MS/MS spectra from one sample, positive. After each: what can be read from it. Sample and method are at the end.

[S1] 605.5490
strong (>30%): 605.551 [C39H73O4+ (precursor)]
medium (5-30%): 95.085 [C7H11+] 97.101 [C7H13+] 109.101 [C8H13+] 111.117 [C8H15+] 121.101 [C9H13+] 123.117 [C9H15+] 135.117 [C10H15+] 137.132 [C10H17+] 149.132 [C11H17+] 247.242 [C18H31+] 265.252 [C18H33O+] 267.269 [C18H35O+]
weak (<5%): 93.069 [C7H9+]
Annotation: C39H73O4+; most likely C39H74O5 as [M+H-H2O]+. No structure assigned. Class: Glycerolipids. Elutes at 542 s.

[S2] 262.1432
strong (>30%): 262.144 [C15H20NO3+ (precursor)]
medium (5-30%): 188.107 [C12H14NO+ loss of C3H6O2] 204.102 [C12H14NO2+ loss of C3H6O] 230.118 [C14H16NO2+ loss of CH4O]
weak (<5%): 115.076 [C6H11O2+] 135.080 [C9H11O+] 140.071 [C7H10NO2+] 148.076 [C9H10NO+] 149.060 [C9H9O2+] 161.096 [C11H13O+] 163.076 [C10H11O2+ loss of C5H9NO] 187.112 [C13H15O+ loss of C2H5NO2] 202.123 [C13H16NO+ loss of C2H4O2] 218.118 [C13H16NO2+ loss of C2H4O]
Annotation: Composition C15H20NO3+; not identified further. Elutes at 415 s.

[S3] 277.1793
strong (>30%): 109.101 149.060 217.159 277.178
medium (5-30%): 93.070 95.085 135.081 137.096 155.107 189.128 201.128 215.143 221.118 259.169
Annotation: Unassigned. Elutes at 514 s.

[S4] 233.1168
strong (>30%): 205.122 [C13H17O2+ loss of CO] 233.117 [C14H17O3+ (precursor)]
medium (5-30%): 135.081 [C9H11O+ loss of C5H6O2] 149.060 [C9H9O2+ loss of C5H8O] 177.091 [C11H13O2+ loss of C3H4O] 187.112 [C13H15O+ loss of CH2O2] 191.107 [C12H15O2+ loss of C2H2O] 215.143
weak (<5%): 159.081 [C11H11O+ loss of C3H6O2] 161.096 [C11H13O+ loss of C3H4O2] 163.076 [C10H11O2+ loss of C4H6O] 175.112 [C12H15O+ loss of C2H2O2] 205.086 [C12H13O3+ loss of C2H4] 215.107 [C14H15O2+ loss of H2O]
Annotation: Composition C14H17O3+; not identified further. Elutes at 478 s.

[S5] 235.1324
strong (>30%): 217.123 [C14H17O2+ loss of H2O] 235.133 [C14H19O3+ (precursor)]
medium (5-30%): 113.060 [C6H9O2+] 135.081 [C9H11O+] 149.060 [C9H9O2+ loss of C5H10O] 151.075 [C9H11O2+ loss of C5H8O] 167.070 [C9H11O3+ loss of C5H8] 179.070 [C10H11O3+ loss of C4H8] 189.128 [C13H17O+ loss of CH2O2] 202.123
weak (<5%): 95.049 [C6H7O+] 163.112 [C11H15O+ loss of C3H4O2] 175.112 [C12H15O+ loss of C2H4O2] 193.020
Annotation: C14H19O3+; most likely C14H18O3 as [M+H]+. No structure assigned. Elutes at 481 s.
Chance of each structure for C14H18O3 [M+H]+: CCOc1ccc(C2(C(=O)O)CC2(C)C)cc1, p=0.06 | 3-(4-ethoxyphenyl)-4-methylpent-2-enoic acid, CCOc1ccc(C(=CC(=O)O)C(C)C)cc1, p=0.04 | not listed, p=0.90

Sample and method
Organism: Homo sapiens
Mass spectrometer: LTQ Orbitrap Velos
Study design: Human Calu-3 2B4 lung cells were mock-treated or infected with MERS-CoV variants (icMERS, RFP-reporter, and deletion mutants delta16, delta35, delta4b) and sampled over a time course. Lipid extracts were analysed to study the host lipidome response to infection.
Treatment: mock infection
Method: lipidomics, positive mode
Time: 0 hours
Material: Calu-3 2B4 cells
Study: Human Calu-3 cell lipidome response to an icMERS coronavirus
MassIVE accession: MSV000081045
